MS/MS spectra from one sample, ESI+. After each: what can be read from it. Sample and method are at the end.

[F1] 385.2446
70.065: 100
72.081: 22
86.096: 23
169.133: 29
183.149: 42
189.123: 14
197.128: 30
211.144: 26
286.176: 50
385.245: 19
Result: C18H33N4O5+; most likely C18H32N4O5 as [M+H]+. No structure assigned. Class: Polypeptides. RT 3.2 min.
Possible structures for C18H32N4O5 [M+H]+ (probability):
CC(C)CC(NC(=O)C1CCCN1C(=O)C(N)C(C)C)C(=O)NCC(=O)O (in silico), p=0.14
CCC(C)C(NC(=O)C1CCCN1C(=O)C(N)C(C)C)C(=O)NCC(=O)O (in silico), p=0.05
other, p=0.81
Annotated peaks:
70.065 C4H8N+
72.081 C4H10N+
86.096 C5H12N+
169.133 C9H17N2O+
183.149 C10H19N2O+
189.123 C8H17N2O3+
197.128 C10H17N2O2+
211.144 C11H19N2O2+
286.176 C13H24N3O4+
385.245 precursor

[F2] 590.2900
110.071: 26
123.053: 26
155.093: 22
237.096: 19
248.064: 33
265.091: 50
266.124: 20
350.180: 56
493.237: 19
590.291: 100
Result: C25H41N7NaO8+; most likely C25H41N7O8 as [M+Na]+. No structure assigned. Class: Polypeptides. RT 3.2 min.
Possible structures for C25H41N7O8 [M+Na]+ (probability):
CCC(C)C(NC(=O)C(CC(N)=O)NC(=O)C(N)CCC(N)=O)C(=O)N1CCCC1C(=O)N1CCCC1C(=O)O, p=0.14
CC(C)CC(NC(=O)C(CC(N)=O)NC(=O)C(N)CCC(N)=O)C(=O)N1CCCC1C(=O)N1CCCC1C(=O)O (in silico), p=0.05
other, p=0.81
Annotated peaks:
110.071 C5H8N3+
123.053 C4H8N2NaO+
155.093 C6H11N4O+
237.096 C8H14N4NaO3+
248.064 C9H11N3NaO4+
493.237 C20H34N6NaO7+
590.291 precursor

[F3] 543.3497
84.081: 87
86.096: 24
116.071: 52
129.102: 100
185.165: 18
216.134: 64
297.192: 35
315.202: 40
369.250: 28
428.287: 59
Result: C25H47N6O7+; most likely C25H46N6O7 as [M+H]+. No structure assigned. RT 3.2 min.
Annotated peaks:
84.081 C5H10N+
86.096 C5H12N+
116.071 C5H10NO2+
129.102 C6H13N2O+
185.165 C10H21N2O+
216.134 C9H18N3O3+
315.202 C14H27N4O4+
369.250 C18H33N4O4+
428.287 C20H38N5O5+

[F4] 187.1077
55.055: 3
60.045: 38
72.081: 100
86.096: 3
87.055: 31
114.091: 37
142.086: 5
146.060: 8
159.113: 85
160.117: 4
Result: Composition C8H15N2O3+; not identified further. Class: Carboxylic acids and derivatives. Possibly formed in the source. RT 3.3 min.
Annotated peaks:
60.045 C2H6NO+
72.081 C4H10N+
87.055 C3H7N2O+
114.091 C6H12NO+
142.086 C7H12NO2+
159.113 C7H15N2O2+

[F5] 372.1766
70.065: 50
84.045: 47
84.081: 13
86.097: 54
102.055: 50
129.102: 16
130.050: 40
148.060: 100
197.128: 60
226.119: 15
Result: C16H26N3O7+; most likely C16H25N3O7 as [M+H]+. No structure assigned. Class: Polypeptides. RT 3.3 min.
Possible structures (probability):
CC(C)CC(NC(=O)C1CCC(=O)N1)C(=O)NC(CCC(=O)O)C(=O)O as [M+H]+ (in silico), p=0.15
Glu-Leu-Glu, CC(C)CC(NC(=O)C(N)CCC(=O)O)C(=O)NC(CCC(=O)O)C(=O)O as [M+H-H2O]+, p=0.10
other, p=0.75
Annotated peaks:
70.065 C4H8N+
84.045 C4H6NO+
84.081 C5H10N+
86.097 C5H12N+
102.055 C4H8NO2+
129.102 C6H13N2O+
130.050 C5H8NO3+
148.060 C5H10NO4+
197.128 C10H17N2O2+
226.119 C10H16N3O3+

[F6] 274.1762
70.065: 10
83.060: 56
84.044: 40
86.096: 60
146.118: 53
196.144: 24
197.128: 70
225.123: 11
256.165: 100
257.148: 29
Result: C12H24N3O4+; most likely C12H23N3O4 as [M+H]+. No structure assigned. Class: Carboxylic acids and derivatives. RT 3.2 min.
Possible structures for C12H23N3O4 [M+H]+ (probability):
COC(=O)C(CC(C)C)NC(=O)C(N)CCC(N)=O (in silico), p=0.18
other, p=0.82
Annotated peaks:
70.065 C4H8N+
83.060 C4H7N2+
84.044 C4H6NO+
86.096 C5H12N+
146.118 C7H16NO2+
196.144 C10H18N3O+
197.128 C10H17N2O2+
225.123 C11H17N2O3+
256.165 C12H22N3O3+

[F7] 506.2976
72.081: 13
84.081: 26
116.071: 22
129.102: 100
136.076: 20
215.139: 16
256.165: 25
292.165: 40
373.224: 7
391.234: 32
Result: C25H40N5O6+; most likely C25H39N5O6 as [M+H]+. No structure assigned. RT 3.4 min.
Possible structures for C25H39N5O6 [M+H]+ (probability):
CC(C)C(NC(=O)C(CCCCN)NC(=O)C(N)Cc1ccc(O)cc1)C(=O)N1CCCC1C(=O)O (in silico), p=0.22
other, p=0.78
Annotated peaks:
72.081 C4H10N+
84.081 C5H10N+
116.071 C5H10NO2+
129.102 C6H13N2O+
136.076 C8H10NO+
215.139 C10H19N2O3+
256.165 C12H22N3O3+
292.165 C15H22N3O3+
373.224 C20H29N4O3+
391.234 C20H31N4O4+

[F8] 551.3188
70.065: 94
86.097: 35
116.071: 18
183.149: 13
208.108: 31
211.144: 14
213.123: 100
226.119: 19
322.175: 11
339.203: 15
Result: C26H43N6O7+; most likely C26H42N6O7 as [M+H]+. No structure assigned. Class: Polypeptides. RT 3.4 min.
Possible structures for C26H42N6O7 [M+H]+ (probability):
CC(C)CC(NC(=O)C1CCCN1C(=O)C(N)CCC(N)=O)C(=O)N1CCCC1C(=O)N1CCCC1C(=O)O (in silico), p=0.08
CCC(C)C(NC(=O)C(CCC(N)=O)NC(=O)C1CCCN1)C(=O)N1CCCC1C(=O)N1CCCC1C(=O)O (in silico), p=0.03
CCC(C)C(NC(=O)C1CCCN1C(=O)C(N)CCC(N)=O)C(=O)N1CCCC1C(=O)N1CCCC1C(=O)O (in silico), p=0.03
other, p=0.86
Annotated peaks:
70.065 C4H8N+
86.097 C5H12N+
116.071 C5H10NO2+
183.149 C10H19N2O+
208.108 C10H14N3O2+
211.144 C11H19N2O2+
213.123 C10H17N2O3+
226.119 C10H16N3O3+
322.175 C16H24N3O4+
339.203 C16H27N4O4+

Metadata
Source given for the study: food fermentation metagenome
MS platform: Q Exactive
Preparation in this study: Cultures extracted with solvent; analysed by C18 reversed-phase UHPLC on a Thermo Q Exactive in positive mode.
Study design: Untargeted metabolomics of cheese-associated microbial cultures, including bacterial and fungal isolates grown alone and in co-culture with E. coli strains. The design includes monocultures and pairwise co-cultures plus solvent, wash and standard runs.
Method: C18 RP-UHPLC positive, Q Exactive
Project: cheese cultures - Jan 2018
MassIVE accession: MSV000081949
